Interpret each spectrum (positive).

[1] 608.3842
70.0656 21
86.0966 6
87.0444 7 C4H7O2+
89.0599 100 C4H9O2+
107.0708 4
129.1020 3
133.0862 59 C6H13O3+
175.0971 3
177.1121 15 C8H17O4+
243.7237 3
300.2836 3
370.3092 3
403.1779 4
467.8003 3
Assignment: The ion is C26H58NO14+. Class: Organooxygen compounds. (p = 0.99). tR 3.1 min.

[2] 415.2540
87.0442 2 C4H7O2+
89.0599 100 C4H9O2+
133.0861 45 C6H13O3+
177.1122 10 C8H17O4+
Assignment: C18H38O10, [M+H]+: Nonaethylene glycol or an isomer (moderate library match). C(COCCO)OCCOCCOCCOCCOCCOCCOCCO. Belongs to Organooxygen compounds. tR 2.7 min.

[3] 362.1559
70.0291 18 C3H4NO+
72.0813 34 C4H10N+
84.0447 38 C4H6NO+
102.0552 64 C4H8NO2+
118.0864 19 C5H12NO2+
130.0503 23 C5H8NO3+
136.0620 14
154.0505 11 C7H8NO3+
182.0447 35 C8H8NO4+
183.1132 17 C9H15N2O2+
199.0718 19 C8H11N2O4+
217.0824 100 C8H13N2O5+
228.0510 11 C9H10NO6+
245.0770 57 C9H13N2O6+
Assignment: Likely formula C14H23N3O8 ([M+H]+, ion C14H24N3O8+). (p = 0.96). tR 0.5 min.
Ranked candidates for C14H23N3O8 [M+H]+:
  Asp-Glu-Val, CC(C)C(NC(=O)C(CCC(=O)O)NC(=O)C(N)CC(=O)O)C(=O)O: 45%
  other: 55%

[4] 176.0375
58.9955 13 C2H3S+
60.0562 34
70.0655 51 C4H8N+
84.0446 65 C4H6NO+ (C2H4O2S lost)
86.0061 31 C3H4NS+ (C3H6O3 lost)
86.9903 13 C3H3OS+ (C3H7NO2 lost)
105.0005 17 C3H5O2S+ (C3H5NO lost)
112.0217 26 C5H6NS+ (CH2O2 + H2O lost)
116.0708 46 C5H10NO2+ (COS lost)
128.9512 13
130.0323 76 C5H8NOS+ (CH2O2 lost)
148.0428 28 C5H10NO2S+ (CO lost)
158.0935 12
176.0380 100 C6H10NO3S+ (precursor)
Assignment: The ion is C6H10NO3S+. Class: Carboxylic acids and derivatives. (p = 0.99). tR 0.5 min.

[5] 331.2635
81.0701 28 C6H9+
95.0856 31 C7H11+
105.0705 11 C8H9+
107.0858 12 C8H11+
109.1015 11 C8H13+
119.0858 14 C9H11+
121.1016 15 C9H13+
133.1013 21 C10H13+
135.1174 11 C10H15+
145.1006 9 C11H13+
147.1173 23 C11H15+
161.1329 14 C12H17+
175.1479 14 C13H19+
331.2639 100 C22H35O2+ (precursor)
Assignment: The ion is C22H35O2+. Class: Fatty Acyls. (p = 1.00). tR 8.0 min.

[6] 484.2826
60.0812 5 C3H10N+
86.0970 10 C5H12N+
104.1072 75 C5H14NO+
105.1105 21
120.9673 4
176.9928 35 C3H7NaO5P+
184.0737 100
185.0771 22
186.0783 7
409.7266 5
441.2384 92 C21H39NaO6P+ (C2H5N lost)
442.2439 5
463.1600 5
484.2789 8 C23H44NNaO6P+ (precursor)
Assignment: The ion is C23H44NNaO6P+. Class: Glycerophospholipids. (p = 0.98). tR 6.3 min.

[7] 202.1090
79.0294 4
87.1028 2
93.0449 5 C5H5N2+
120.0558 15 C6H6N3+ (C4H6N2 lost)
161.0824 100 C8H9N4+ (C2H3N lost)
162.0865 2
167.8709 2
179.0931 5
202.1090 12 C10H12N5+ (precursor)
Assignment: The ion is C10H12N5+. (p = 1.00). tR 11.4 min.

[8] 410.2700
53.9786 3
83.0858 2
84.0810 21 C5H10N+
109.1010 3
129.1028 9
155.0102 2
238.2534 100
238.2775 4
239.2563 6
243.7908 3
256.2634 37
257.2682 3
392.2587 18 C26H34NO2+ (H2O lost)
410.2658 21 C26H36NO3+ (precursor)
Assignment: Level 4: C26H35NO3 | [M+H]+. tR 5.8 min.

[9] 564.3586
70.0655 11
72.0811 2
84.0811 2
86.0967 3
87.0443 10 C4H7O2+
89.0599 100 C4H9O2+
90.0629 2
107.0701 2
133.0862 63 C6H13O3+
177.1126 17 C8H17O4+
Assignment: The ion is C24H54NO13+. Class: Organooxygen compounds. (p = 1.00). tR 3.1 min.

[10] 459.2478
57.0704 4 C4H9+
104.1069 4
146.9817 38 C2H5NaO4P+
176.9923 9 C3H7NaO5P+
210.9680 4
313.2742 22 C19H37O3+
319.2611 4 C19H36NaO2+
392.9741 4
414.4925 4
417.2392 39 C19H39NaO6P+ (C2H2O lost)
459.2493 100 C21H41NaO7P+ (precursor)
Assignment: The ion is C21H41NaO7P+. This ion alone may not settle the call. (p = 0.95). tR 6.4 min.

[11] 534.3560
62.0606 51 C2H8NO+
67.0546 11 C5H7+
69.0703 10 C5H9+
81.0700 29 C6H9+
83.0855 11 C6H11+
88.0396 32 C3H6NO2+
93.0700 8 C7H9+
95.0857 24 C7H11+
97.1011 7 C7H13+
109.1015 7 C8H13+
319.2987 8
362.3430 19 C24H44NO+
393.3370 100 C25H45O3+
394.3406 16
Assignment: LPE 22:2, C27H52NO7P, [M+H]+; lysophosphatidylethanolamine by its class-specific fragments. The chain is known only by its carbons and double bonds. tR 7.2 min.

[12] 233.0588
58.9955 5 C2H3S+
72.0811 23 C4H10N+
76.0219 94 C2H6NS+
84.0446 21 C4H6NO+
84.0811 6 C5H10N+
86.0966 100 C5H12N+
118.0864 6 C5H12NO2+
130.0502 30 C5H8NO3+
144.1020 20
151.9770 5
152.0709 6 C8H10NO2+ (H3NO2S lost)
170.0278 9 C7H8NO2S+ (CH5NO2 lost)
187.0541 16 C7H11N2O2S+ (CH2O2 lost)
233.0593 26 C8H13N2O4S+ (precursor)
Assignment: The ion is C8H13N2O4S+. Class: Carboxylic acids and derivatives. (p = 0.99). tR 0.4 min.
Ranked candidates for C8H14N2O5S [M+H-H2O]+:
  Cys-Glu, NC(CS)C(=O)NC(CCC(=O)O)C(=O)O: 5%
  gamma-Glutamylcysteine, NC(CCC(=O)NC(CS)C(=O)O)C(=O)O: 4%
  NC(CCC(=O)OC(=O)C(N)CS)C(=O)O: 4%
  other: 87%

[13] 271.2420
81.0702 7 C6H9+
91.0544 5 C7H7+
95.0856 11 C7H11+
105.0706 5 C8H9+
119.0854 7 C9H11+
121.1012 5 C9H13+
131.0855 6 C10H11+
133.1012 6 C10H13+
145.1006 9 C11H13+
159.1171 7 C12H15+
173.1329 19 C13H17+ (C7H14 lost)
175.1480 8 C13H19+ (C7H12 lost)
203.8287 5
271.2421 100 C20H31+ (precursor)
Assignment: The ion is C20H31+. (p = 1.00). tR 7.6 min.

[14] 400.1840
70.0654 28 C4H8N+
74.8794 4
84.0810 19 C5H10N+
129.1026 6 C6H13N2O+
129.8593 4
225.7646 5
309.1291 12 C12H20N3NaO5+•
356.1541 6
400.1853 100 C19H27N3NaO5+ (precursor)
Assignment: Likely formula C19H27N3O5 ([M+Na]+, ion C19H27N3NaO5+). This ion alone may not settle the call. (p = 0.93). tR 2.7 min.

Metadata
Species: Mus musculus
Mass spectrometer: Q Exactive
Preparation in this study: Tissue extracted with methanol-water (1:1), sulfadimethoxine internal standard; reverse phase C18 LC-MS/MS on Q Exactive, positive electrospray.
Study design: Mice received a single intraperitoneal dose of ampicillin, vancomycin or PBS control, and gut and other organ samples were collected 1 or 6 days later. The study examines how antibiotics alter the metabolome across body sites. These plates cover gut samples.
Material: colon
Method: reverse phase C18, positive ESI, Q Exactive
Extract: methanol-water (1:1)
Study: ABX 3D Mouse Plates 1-16
Tags: 3DMouse
